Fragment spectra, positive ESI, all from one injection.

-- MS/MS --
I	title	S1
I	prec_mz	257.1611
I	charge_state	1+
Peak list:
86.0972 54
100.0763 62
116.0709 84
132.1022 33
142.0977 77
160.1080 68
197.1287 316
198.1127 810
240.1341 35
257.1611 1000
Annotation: C11H21N4O3+; most likely C11H20N4O3 as [M+H]+. No structure assigned. Class: Carboxylic acids and derivatives. Estimated probability 0.99. Elutes at 1.0 min.
Peaks: 257.1611 C11H21N4O3+ precursor | 240.1341 C11H18N3O3+ (loss of NH3) | 198.1127 C10H16NO3+ (loss of CH5N3) | 197.1287 C10H17N2O2+ (loss of CH4N2O) | 160.1080 C6H14N3O2+ (loss of C5H7NO) | 142.0977 C6H12N3O+ (loss of C5H9NO2) | 132.1022 C6H14NO2+ (loss of C5H7N3O) | 116.0709 C5H10NO2+ (loss of C6H11N3O) | 100.0763 C5H10NO+ (loss of C6H11N3O2) | 86.0972 C5H12N+ (loss of C6H9N3O3)
Candidates for C11H20N4O3 [M+H]+, with the chance of each: NC(N)=NCCCCC(=O)N1CCCC1C(=O)O (in silico), p=0.13 | not listed, p=0.87

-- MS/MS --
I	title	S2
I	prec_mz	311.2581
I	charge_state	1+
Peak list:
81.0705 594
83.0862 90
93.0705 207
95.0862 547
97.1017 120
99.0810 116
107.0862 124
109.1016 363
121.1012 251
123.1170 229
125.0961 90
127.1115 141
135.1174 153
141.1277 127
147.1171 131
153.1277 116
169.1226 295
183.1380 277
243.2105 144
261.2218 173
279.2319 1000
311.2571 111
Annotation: Composition C19H35O3+; not identified further. Estimated probability 1.00. Elutes at 8.5 min.
Peaks: 311.2571 C19H35O3+ precursor | 279.2319 C18H31O2+ (loss of CH4O) | 261.2218 C18H29O+ (loss of CH6O2) | 243.2105 C18H27+ (loss of CH8O3) | 183.1380 C11H19O2+ (loss of C8H16O) | 169.1226 C10H17O2+ (loss of C9H18O) | 153.1277 C10H17O+ (loss of C9H18O2) | 147.1171 C11H15+ (loss of C8H20O3) | 141.1277 C9H17O+ (loss of C10H18O2) | 135.1174 C10H15+ (loss of C9H20O3) | 127.1115 C8H15O+ (loss of C11H20O2) | 125.0961 C8H13O+ (loss of C11H22O2) | 123.1170 C9H15+ (loss of C10H20O3) | 121.1012 C9H13+ (loss of C10H22O3) | 109.1016 C8H13+ | 107.0862 C8H11+ | 99.0810 C6H11O+ | 97.1017 C7H13+ | 95.0862 C7H11+ | 93.0705 C7H9+ | 83.0862 C6H11+ | 81.0705 C6H9+

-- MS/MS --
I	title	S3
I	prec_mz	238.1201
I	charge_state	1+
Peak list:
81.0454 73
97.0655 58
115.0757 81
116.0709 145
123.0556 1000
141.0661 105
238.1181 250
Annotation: C11H16N3O3+; most likely C11H15N3O3 as [M+H]+. No structure assigned. Estimated probability 0.92. Elutes at 1.0 min.
Peaks: 238.1181 C11H16N3O3+ precursor | 141.0661 C6H9N2O2+ (loss of C5H7NO) | 123.0556 C6H7N2O+ (loss of C5H9NO2) | 116.0709 C5H10NO2+ (loss of C6H6N2O) | 115.0757 C6H11O2+ (loss of C5H5N3O) | 97.0655 C6H9O+ (loss of C5H7N3O2) | 81.0454 C4H5N2+ (loss of C7H11NO3)
Candidates for C11H15N3O3 [M+H]+, with the chance of each: O=C(O)C1CCCN1C(=O)CCc1c[nH]cn1 (in silico), p=0.19 | not listed, p=0.81

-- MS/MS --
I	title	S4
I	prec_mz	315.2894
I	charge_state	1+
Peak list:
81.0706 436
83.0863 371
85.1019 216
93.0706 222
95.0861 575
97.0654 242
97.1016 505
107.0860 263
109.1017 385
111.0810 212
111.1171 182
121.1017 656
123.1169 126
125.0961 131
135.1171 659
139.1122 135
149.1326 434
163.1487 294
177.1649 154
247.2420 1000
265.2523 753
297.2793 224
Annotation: C19H39O3+; most likely C19H38O3 as [M+H]+. No structure assigned. Class: Fatty Acyls. Estimated probability 0.97. Elutes at 8.6 min.
Peaks: 297.2793 C19H37O2+ (loss of H2O) | 265.2523 C18H33O+ (loss of CH6O2) | 247.2420 C18H31+ (loss of CH8O3) | 163.1487 C12H19+ (loss of C7H20O3) | 149.1326 C11H17+ (loss of C8H22O3) | 139.1122 C9H15O+ (loss of C10H24O2) | 135.1171 C10H15+ (loss of C9H24O3) | 125.0961 C8H13O+ (loss of C11H26O2) | 123.1169 C9H15+ (loss of C10H24O3) | 121.1017 C9H13+ (loss of C10H26O3) | 111.1171 C8H15+ | 111.0810 C7H11O+ | 109.1017 C8H13+ | 107.0860 C8H11+ | 97.1016 C7H13+ | 97.0654 C6H9O+ | 95.0861 C7H11+ | 93.0706 C7H9+ | 85.1019 C6H13+ | 83.0863 C6H11+ | 81.0706 C6H9+

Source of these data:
Sample origin: Mus musculus
MS platform: Q Exactive
Health: healthy
Material: feces
Time: day 8
Treatment: iron-enriched diet (0.6% Fe)
Extract: methanol-water (4:1)
Method: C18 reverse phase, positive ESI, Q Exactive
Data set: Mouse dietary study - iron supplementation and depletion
